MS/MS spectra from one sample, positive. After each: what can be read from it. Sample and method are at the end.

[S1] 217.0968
{"peak_list": [[72.044, 24, "C3H6NO+"], [85.065, 4], [95.049, 8, "C6H7O+"], [100.039, 100, "C4H6NO2+"], [118.065, 28, "C8H8N+ loss of C4H5NO2"], [121.065, 8, "C8H9O+ loss of C4H4N2O"], [130.065, 12, "C9H8N+ loss of C3H5NO2"], [139.075, 6, "C8H11O2+ loss of C4H2N2"], [155.070, 9], [157.076, 22, "C10H9N2+ loss of C2H4O2"], [158.060, 19, "C10H8NO+ loss of C2H5NO"], [171.091, 5, "C11H11N2+ loss of CH2O2"], [175.086, 57, "C10H11N2O+ loss of C2H2O"], [176.971, 4], [181.086, 16], [189.054, 4], [199.085, 7, "C12H11N2O+ loss of H2O"], [217.101, 7]]}
-> Composition C12H13N2O2+; not identified further. Likely class: Indoles and derivatives. RT 3.1 min.

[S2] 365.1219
{"peak_list": [[97.028, 100, "C5H5O2+"], [135.007, 28], [151.039, 21, "C8H7O3+"], [165.054, 9, "C9H9O3+"], [177.054, 58, "C10H9O3+"], [189.054, 9, "C11H9O3+"], [191.034, 12, "C10H7O4+"], [191.070, 8, "C11H11O3+"], [195.065, 80, "C10H11O4+"], [205.049, 12, "C11H9O4+"], [207.065, 20, "C11H11O4+"], [233.080, 22, "C13H13O4+"], [251.091, 21, "C13H15O5+"], [303.086, 9, "C16H15O6+ loss of C2H6O2"], [321.096, 21, "C16H17O7+ loss of C2H4O"], [329.101, 9, "C18H17O6+ loss of 2 H2O"], [347.111, 23, "C18H19O7+ loss of H2O"], [365.123, 60, "C18H21O8+ precursor"]]}
-> Ion formula probably C18H21O8+. RT 3.1 min.

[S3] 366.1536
{"peak_list": [[97.028, 61, "C5H5O2+"], [102.091, 6], [128.107, 6], [135.007, 6], [151.039, 86, "C8H7O3+"], [165.054, 14, "C9H9O3+"], [177.054, 13, "C10H9O3+"], [195.065, 16, "C10H11O4+"], [205.049, 7, "C11H9O4+"], [206.057, 8], [207.065, 38, "C11H11O4+"], [233.080, 9, "C13H13O4+"], [236.089, 11], [263.172, 10], [285.075, 13, "C16H13O5+ loss of C2H11NO2"], [303.086, 30, "C16H15O6+ loss of C2H9NO"], [321.096, 100, "C16H17O7+ loss of C2H7N"], [322.099, 12]]}
-> C18H24NO7+; most likely C18H20O7 as [M+NH4]+. No structure assigned. RT 3.1 min.

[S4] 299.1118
{"peak_list": [[169.086, 5, "C9H13O3+"], [183.065, 19, "C9H11O4+"], [197.080, 100, "C10H13O4+"], [198.084, 7], [249.075, 4], [281.101, 27, "C14H17O6+ loss of H2O"], [299.112, 23, "C14H19O7+ precursor"]]}
-> C14H19O7+; most likely C14H18O7 as [M+H]+. No structure assigned. RT 3.1 min.
Possible structures for C14H18O7 [M+H]+ (probability): 0.10 COc1cc(C(C)(O)C(O)C(C)=CC(=O)O)oc(=O)c1C (in silico) | 0.90 not listed

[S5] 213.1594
{"peak_list": [[57.070, 2], [58.065, 6, "C3H8N+"], [86.060, 11, "C4H8NO+"], [100.112, 71, "C6H14N+"], [101.115, 2], [126.127, 5, "C8H16N+ loss of C3H5NO2"], [154.122, 4, "C9H16NO+ loss of C2H5NO"], [156.089, 4], [172.096, 17], [185.164, 21, "C10H21N2O+ loss of CO"], [195.101, 2], [213.159, 100, "C11H21N2O2+ precursor"]]}
-> C11H21N2O2+; most likely C11H20N2O2 as [M+H]+. No structure assigned. Likely class: Carboxylic acids and derivatives. RT 3.2 min.

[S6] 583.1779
{"peak_list": [[205.047, 32, "C9H10NaO4+"], [206.054, 20, "C9H11NaO4+•"], [303.083, 100, "C14H16NaO6+"], [304.087, 6]]}
-> Composition C28H32NaO12+; not identified further. RT 3.2 min.

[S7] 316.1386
{"peak_list": [[102.091, 16], [127.039, 9, "C6H7O3+"], [133.065, 28, "C9H9O+"], [139.039, 9, "C7H7O3+"], [156.065, 7, "C7H10NO3+"], [156.138, 18, "C9H18NO+"], [169.049, 7, "C8H9O4+"], [179.070, 6, "C10H11O3+"], [182.117, 7, "C10H16NO2+"], [183.064, 54, "C9H11O4+"], [205.086, 15, "C12H13O3+"], [216.123, 7, "C10H18NO4+"], [221.081, 19, "C12H13O4+ loss of C2H9NO3"], [235.096, 9, "C13H15O4+ loss of CH7NO3"], [241.085, 11], [281.102, 38, "C14H17O6+ loss of H2O + NH3"], [299.113, 100, "C14H19O7+ loss of NH3"], [300.115, 10]]}
-> C14H22NO7+; most likely C14H18O7 as [M+NH4]+. No structure assigned. RT 3.2 min.

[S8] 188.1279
{"peak_list": [[100.112, 100, "C6H14N+ loss of C3H4O3"], [101.115, 4], [142.122, 67, "C8H16NO+ loss of CH2O2"], [143.126, 3], [146.117, 77, "C7H16NO2+ loss of C2H2O"], [147.121, 4], [170.117, 5, "C9H16NO2+ loss of H2O"]]}
-> C9H18NO3+; most likely C9H17NO3 as [M+H]+. No structure assigned. Likely class: Carboxylic acids and derivatives. RT 3.3 min.
Possible structures for C9H17NO3 [M+H]+ (probability): 0.32 2-acetamidoheptanoic acid, CCCCCC(NC(C)=O)C(=O)O | 0.68 not listed

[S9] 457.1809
{"peak_list": [[84.044, 14, "C4H6NO+"], [85.065, 22, "C5H9O+"], [86.096, 11, "C5H12N+"], [130.050, 8, "C5H8NO3+"], [142.050, 11, "C6H8NO3+"], [152.107, 9, "C9H14NO+"], [196.096, 17, "C10H14NO3+"], [222.112, 15, "C12H16NO3+"], [236.128, 9, "C13H18NO3+"], [240.123, 11, "C12H18NO4+"], [259.092, 9, "C10H15N2O6+"], [282.133, 100, "C14H20NO5+"], [283.137, 11], [355.112, 14, "C15H19N2O8+"], [397.159, 26, "C18H25N2O8+ loss of C2H4O2"], [413.190, 12, "C19H29N2O8+ loss of CO2"], [415.171, 29, "C18H27N2O9+ loss of C2H2O"], [457.181, 87, "C20H29N2O10+ precursor"]]}
-> C20H29N2O10+; most likely C20H28N2O10 as [M+H]+. No structure assigned. RT 3.3 min.

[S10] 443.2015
{"peak_list": [[72.081, 8, "C4H10N+"], [100.112, 9, "C6H14N+"], [153.054, 8, "C8H9O3+"], [154.086, 15, "C8H12NO2+"], [179.070, 8, "C10H11O3+"], [184.096, 10, "C9H14NO3+"], [229.118, 8, "C10H17N2O4+"], [256.118, 8, "C12H18NO5+"], [280.117, 8, "C14H18NO5+"], [298.128, 100, "C14H20NO6+"], [299.130, 11], [313.139, 9, "C14H21N2O6+"], [365.170, 10, "C18H25N2O6+ loss of C2H6O3"], [379.185, 26, "C19H27N2O6+ loss of CH2O2 + H2O"], [383.181, 15, "C18H27N2O7+ loss of C2H4O2"], [401.191, 31, "C18H29N2O8+ loss of C2H2O"], [425.191, 39, "C20H29N2O8+ loss of H2O"], [443.201, 52, "C20H31N2O9+ precursor"]]}
-> C20H31N2O9+; most likely C20H30N2O9 as [M+H]+. No structure assigned. Likely class: Carboxylic acids and derivatives. RT 3.3 min.

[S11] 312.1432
{"peak_list": [[101.058, 7], [112.075, 3], [130.086, 4], [152.070, 11, "C8H10NO2+"], [165.054, 8, "C9H9O3+"], [170.081, 5, "C8H12NO3+"], [183.065, 11, "C9H11O4+"], [196.096, 5, "C10H14NO3+"], [219.062, 6], [249.124, 4], [252.123, 6, "C13H18NO4+ loss of C2H4O2"], [270.133, 100, "C13H20NO5+ loss of C2H2O"], [271.136, 7], [279.083, 14], [280.087, 4], [281.102, 5, "C14H17O6+ loss of CH5N"], [293.211, 6], [312.145, 52, "C15H22NO6+ precursor"]]}
-> Composition C15H22NO6+; not identified further. RT 3.3 min.

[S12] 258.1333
{"peak_list": [[69.033, 13, "C4H5O+"], [79.054, 11, "C6H7+"], [86.096, 50], [91.054, 12, "C7H7+"], [95.049, 20, "C6H7O+"], [117.070, 16, "C9H9+"], [119.049, 98, "C8H7O+"], [135.080, 16, "C9H11O+"], [137.059, 100, "C8H9O2+"], [139.039, 10, "C7H7O3+"], [145.065, 14, "C10H9O+"], [146.117, 19], [151.075, 14, "C9H11O2+"], [163.075, 42, "C10H11O2+ loss of C2H9NO3"], [179.070, 18, "C10H11O3+ loss of C2H9NO2"], [181.086, 21, "C10H13O3+ loss of C2H7NO2"], [195.101, 25, "C11H15O3+ loss of CH5NO2"], [213.112, 22, "C11H17O4+ loss of CH3NO"]]}
-> Composition C12H20NO5+; not identified further. RT 3.3 min.

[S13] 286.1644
{"peak_list": [[69.033, 8, "C4H5O+"], [74.096, 17, "C4H12N+"], [81.070, 8, "C6H9+"], [86.096, 30, "C5H12N+"], [113.059, 100, "C6H9O2+"], [114.055, 19, "C5H8NO2+"], [128.107, 68, "C7H14NO+"], [129.110, 7], [139.039, 8, "C7H7O3+"], [151.073, 6], [156.102, 16, "C8H14NO2+"], [163.073, 9], [165.055, 8], [168.101, 11, "C9H14NO2+"], [183.065, 8, "C9H11O4+"], [197.080, 15, "C10H13O4+ loss of C4H11NO"], [250.143, 18, "C14H20NO3+ loss of 2 H2O"], [268.154, 17, "C14H22NO4+ loss of H2O"]]}
-> C14H24NO5+; most likely C14H23NO5 as [M+H]+. No structure assigned. RT 3.4 min.

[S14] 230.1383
{"peak_list": [[67.054, 4, "C5H7+"], [69.070, 8, "C5H9+"], [70.065, 75, "C4H8N+"], [109.101, 8], [114.055, 8, "C5H8NO2+"], [115.058, 5], [116.070, 100, "C5H10NO2+"], [135.080, 3], [157.064, 4], [178.057, 4], [184.133, 21, "C10H18NO2+ loss of CH2O2"], [185.059, 4], [212.070, 7], [212.128, 9, "C11H18NO3+ loss of H2O"], [230.138, 32, "C11H20NO4+ precursor"]]}
-> Level 3: related to the [M+H]+ ion of 3-hydroxydecanoyl proline, CCCCCCCC(O)CC(=O)N1CCCC1C(=O)O, with -C4H8 (-56.0626 Da). So [M+H]+ of C11H19NO4. Probably C4H8 fewer (shorter chain); the site is not known. The link is tentative. RT 3.4 min.

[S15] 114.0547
{"peak_list": [[55.018, 21, "C3H3O+ loss of C2H5NO"], [60.045, 12, "C2H6NO+ loss of C3H2O"], [69.033, 5, "C4H5O+ loss of CH3NO"], [69.070, 6], [72.044, 100, "C3H6NO+ loss of C2H2O"], [114.055, 19, "C5H8NO2+ precursor"]]}
-> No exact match. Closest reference: 5,6-Dihydrouracil, O=C1CCNC(=O)N1 ([M+H]+ 115.0502), shifted by -0.9952 (+CH -N). Formula C5H7NO2, [M+H]+. Treat the relationship as a lead only. Possibly an in-source product of S13. RT 3.4 min.

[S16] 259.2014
{"peak_list": [[55.054, 5, "C4H7+"], [72.081, 94, "C4H10N+"], [86.096, 81, "C5H12N+"], [112.112, 4], [146.117, 27, "C7H16NO2+"], [158.117, 5], [160.133, 100, "C8H18NO2+ loss of C5H9NO"], [161.136, 5], [172.133, 6], [185.165, 13, "C10H21N2O+ loss of C3H6O2"], [213.160, 4], [218.138, 11], [231.065, 5], [259.201, 17, "C13H27N2O3+ precursor"]]}
-> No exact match. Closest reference: H-Leu-Ile-OH, CCC(C)C(NC(=O)C(N)CC(C)C)C(=O)O ([M+H]+ 245.1860), shifted by +14.0157 (+CH2). Formula C13H26N2O3, [M+H]+. The scaffold is a hypothesis. RT 3.4 min.

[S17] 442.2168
{"peak_list": [[86.096, 94, "C5H12N+"], [120.081, 15, "C8H10N+"], [132.102, 14, "C6H14NO2+"], [136.076, 91, "C8H10NO+"], [154.086, 30, "C8H12NO2+"], [166.086, 13, "C9H12NO2+"], [249.159, 53, "C14H21N2O2+"], [266.102, 71, "C13H16NO5+"], [267.134, 16, "C13H19N2O4+"], [277.154, 15, "C15H21N2O3+"], [282.169, 98, "C15H24NO4+"], [283.129, 69, "C13H19N2O5+"], [341.170, 33, "C16H25N2O6+"], [343.089, 35], [383.180, 100, "C18H27N2O7+ loss of C2H5NO"], [400.207, 13, "C18H30N3O7+ loss of C2H2O"], [424.206, 28, "C20H30N3O7+ loss of H2O"], [442.219, 29, "C20H32N3O8+ precursor"]]}
-> C20H32N3O8+; most likely C20H31N3O8 as [M+H]+. No structure assigned. RT 3.5 min.

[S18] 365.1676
{"peak_list": [[154.047, 11, "C5H9NNaO3+"], [234.110, 6, "C11H17NNaO3+"], [262.078, 1], [268.115, 20, "C11H19NNaO5+ loss of C5H7NO"], [269.118, 1], [306.130, 3, "C14H21NNaO5+ loss of C2H5NO"], [337.173, 1, "C15H26N2NaO5+ loss of CO"], [365.167, 100, "C16H26N2NaO6+ precursor"]]}
-> C16H26N2NaO6+; most likely C16H26N2O6 as [M+Na]+. No structure assigned. Likely class: Carboxylic acids and derivatives. RT 3.6 min.

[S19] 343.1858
{"peak_list": [[70.065, 11, "C4H8N+"], [72.044, 12, "C3H6NO+"], [114.055, 100, "C5H8NO2+"], [116.070, 16, "C5H10NO2+"], [184.133, 3], [212.128, 7, "C11H18NO3+"], [228.123, 14, "C11H18NO4+"], [230.138, 20, "C11H20NO4+"]]}
-> C16H27N2O6+; most likely C16H26N2O6 as [M+H]+. No structure assigned. RT 3.6 min.

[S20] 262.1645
{"peak_list": [[79.054, 14, "C6H7+"], [81.070, 12, "C6H9+"], [93.070, 7, "C7H9+"], [97.101, 12, "C7H13+"], [107.085, 68, "C8H11+"], [121.101, 49, "C9H13+"], [125.060, 8, "C7H9O2+"], [125.096, 89, "C8H13O+"], [149.096, 13, "C10H13O+"], [167.106, 68, "C10H15O2+ loss of C2H9NO3"], [185.117, 100, "C10H17O3+ loss of C2H7NO2"], [191.070, 7], [217.085, 9], [218.089, 16], [219.065, 24], [227.127, 8, "C12H19O4+ loss of H2O + NH3"], [234.084, 7], [244.068, 8]]}
-> C12H24NO5+; most likely C12H20O5 as [M+NH4]+. No structure assigned. RT 3.6 min.

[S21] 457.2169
{"peak_list": [[86.096, 12, "C5H12N+"], [150.091, 8, "C9H12NO+"], [153.054, 9, "C8H9O3+"], [154.086, 15, "C8H12NO2+"], [238.107, 7, "C12H16NO4+"], [252.122, 8, "C13H18NO4+"], [256.117, 9, "C12H18NO5+"], [280.117, 9, "C14H18NO5+"], [298.128, 100, "C14H20NO6+"], [299.131, 10], [327.154, 9, "C15H23N2O6+"], [339.154, 7, "C16H23N2O6+"], [379.187, 7, "C19H27N2O6+ loss of C2H6O3"], [393.201, 22, "C20H29N2O6+ loss of CH2O2 + H2O"], [397.197, 11, "C19H29N2O7+ loss of C2H4O2"], [415.207, 23, "C19H31N2O8+ loss of C2H2O"], [439.206, 27, "C21H31N2O8+ loss of H2O"], [457.216, 40, "C21H33N2O9+ precursor"]]}
-> C21H33N2O9+; most likely C21H32N2O9 as [M+H]+. No structure assigned. Likely class: Carboxylic acids and derivatives. RT 3.6 min.

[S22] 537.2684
{"peak_list": [[123.080, 4, "C8H11O+"], [141.055, 4], [165.091, 4], [181.085, 3], [207.101, 8, "C12H15O3+"], [209.117, 11, "C12H17O3+"], [224.104, 5], [225.112, 12, "C12H17O4+"], [251.127, 12, "C14H19O4+"], [269.138, 100, "C14H21O5+"], [270.141, 8]]}
-> Composition C28H41O10+; not identified further. Likely class: Pyrans. RT 3.6 min.

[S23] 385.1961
{"peak_list": [[86.096, 11, "C5H12N+"], [162.091, 20, "C10H12NO+"], [164.107, 16, "C10H14NO+"], [166.086, 15, "C9H12NO2+"], [184.096, 27, "C9H14NO3+"], [208.096, 14, "C11H14NO3+"], [226.107, 50, "C11H16NO4+"], [255.133, 16, "C12H19N2O4+"], [267.134, 19, "C13H19N2O4+"], [281.149, 19, "C14H21N2O4+"], [307.164, 16, "C16H23N2O4+ loss of C2H6O3"], [321.180, 100, "C17H25N2O4+ loss of CH2O2 + H2O"], [323.196, 17, "C17H27N2O4+ loss of CH2O3"], [325.175, 35, "C16H25N2O5+ loss of C2H4O2"], [341.206, 13, "C17H29N2O5+ loss of CO2"], [343.185, 54, "C16H27N2O6+ loss of C2H2O"], [367.185, 60, "C18H27N2O6+ loss of H2O"], [385.196, 76, "C18H29N2O7+ precursor"]]}
-> C18H29N2O7+; most likely C18H28N2O7 as [M+H]+. No structure assigned. Likely class: Carboxylic acids and derivatives. RT 3.6 min.

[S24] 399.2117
{"peak_list": [[86.096, 10, "C5H12N+"], [154.086, 13, "C8H12NO2+"], [176.107, 9, "C11H14NO+"], [178.122, 8, "C11H16NO+"], [180.101, 13, "C10H14NO2+"], [198.112, 16, "C10H16NO3+"], [222.112, 12, "C12H16NO3+"], [240.122, 100, "C12H18NO4+"], [269.149, 13, "C13H21N2O4+"], [281.149, 10, "C14H21N2O4+"], [295.165, 10, "C15H23N2O4+"], [321.179, 12, "C17H25N2O4+ loss of C2H6O3"], [335.196, 39, "C18H27N2O4+ loss of CH2O2 + H2O"], [337.211, 9, "C18H29N2O4+ loss of CH2O3"], [339.190, 20, "C17H27N2O5+ loss of C2H4O2"], [357.201, 40, "C17H29N2O6+ loss of C2H2O"], [381.201, 41, "C19H29N2O6+ loss of H2O"], [399.213, 49, "C19H31N2O7+ precursor"]]}
-> C19H31N2O7+; most likely C19H30N2O7 as [M+H]+. No structure assigned. RT 3.7 min.

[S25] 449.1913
{"peak_list": [[113.060, 13, "C6H9O2+"], [120.081, 18, "C8H10N+"], [154.086, 16, "C8H12NO2+"], [178.086, 17, "C10H12NO2+"], [192.101, 15, "C11H14NO2+"], [196.096, 23, "C10H14NO3+"], [214.107, 41, "C10H16NO4+"], [225.112, 93, "C12H17O4+"], [238.107, 18, "C12H16NO4+"], [256.117, 100, "C12H18NO5+"], [319.128, 24, "C16H19N2O5+"], [345.143, 16, "C18H21N2O5+"], [371.159, 32, "C20H23N2O5+ loss of C2H6O3"], [385.175, 45, "C21H25N2O5+ loss of CH2O2 + H2O"], [389.171, 28, "C20H25N2O6+ loss of C2H4O2"], [407.180, 74, "C20H27N2O7+ loss of C2H2O"], [431.180, 48, "C22H27N2O7+ loss of H2O"], [449.190, 48, "C22H29N2O8+ precursor"]]}
-> C22H29N2O8+; most likely C22H28N2O8 as [M+H]+. No structure assigned. RT 3.7 min.

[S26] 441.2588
{"peak_list": [[69.070, 7, "C5H9+"], [86.096, 33, "C5H12N+"], [95.049, 7, "C6H7O+"], [112.112, 6, "C7H14N+"], [137.059, 7, "C8H9O2+"], [138.055, 7, "C7H8NO2+"], [156.102, 16, "C8H14NO2+"], [168.138, 9, "C10H18NO+"], [178.122, 23, "C11H16NO+"], [204.138, 7, "C13H18NO+"], [222.149, 15, "C13H20NO2+"], [264.159, 13, "C15H22NO3+"], [282.169, 100, "C15H24NO4+"], [283.172, 10], [291.206, 7, "C17H27N2O2+"], [381.237, 44, "C20H33N2O5+ loss of C2H4O2"], [423.250, 12], [441.257, 67, "C22H37N2O7+ precursor"]]}
-> C22H37N2O7+ fits the precursor and fragments; [M+H]+ of C22H36N2O7. Structure not assigned. RT 3.7 min.

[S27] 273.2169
{"peak_list": [[69.070, 4], [86.096, 100, "C5H12N+"], [107.049, 5, "C7H7O+"], [135.044, 9, "C8H7O2+"], [153.054, 7], [160.133, 53, "C8H18NO2+"], [199.180, 4, "C11H23N2O+ loss of C3H6O2"], [273.216, 7, "C14H29N2O3+ precursor"]]}
-> C14H29N2O3+; most likely C14H28N2O3 as [M+H]+. No structure assigned. Likely class: Carboxylic acids and derivatives. RT 3.8 min.

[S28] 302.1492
{"peak_list": [[86.096, 4], [134.096, 3], [143.060, 3], [171.055, 100, "C10H7N2O+"], [172.058, 5], [189.066, 61, "C10H9N2O2+"], [231.065, 13], [256.144, 12, "C15H18N3O+ loss of CH2O2"], [257.044, 4], [261.075, 8], [302.145, 8]]}
-> C16H20N3O3+; most likely C16H19N3O3 as [M+H]+. No structure assigned. Likely class: Carboxylic acids and derivatives. RT 3.8 min.

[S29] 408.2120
{"peak_list": [[72.081, 5, "C4H10N+"], [114.091, 9, "C6H12NO+"], [120.081, 100, "C8H10N+"], [121.084, 5], [130.050, 3], [249.123, 15, "C13H17N2O3+"], [267.133, 16, "C13H19N2O4+"], [390.201, 4]]}
-> C20H30N3O6+; most likely C20H29N3O6 as [M+H]+. No structure assigned. Likely class: Polypeptides. RT 3.8 min.
Possible structures for C20H29N3O6 [M+H]+ (probability): 0.15 CC(=O)NC(C(=O)NC(Cc1ccccc1)C(=O)NC(C(=O)O)C(C)O)C(C)C (in silico) | 0.85 not listed

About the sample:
Source: Alternaria
Acquired on: Q Exactive
Method: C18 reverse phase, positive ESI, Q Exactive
Material: fungal culture extract
Extract: ethyl acetate
Time: 3 weeks
Data set: Chemical and Genetic Fungal Diversity
Keywords: LCMS, ALTERNARIA
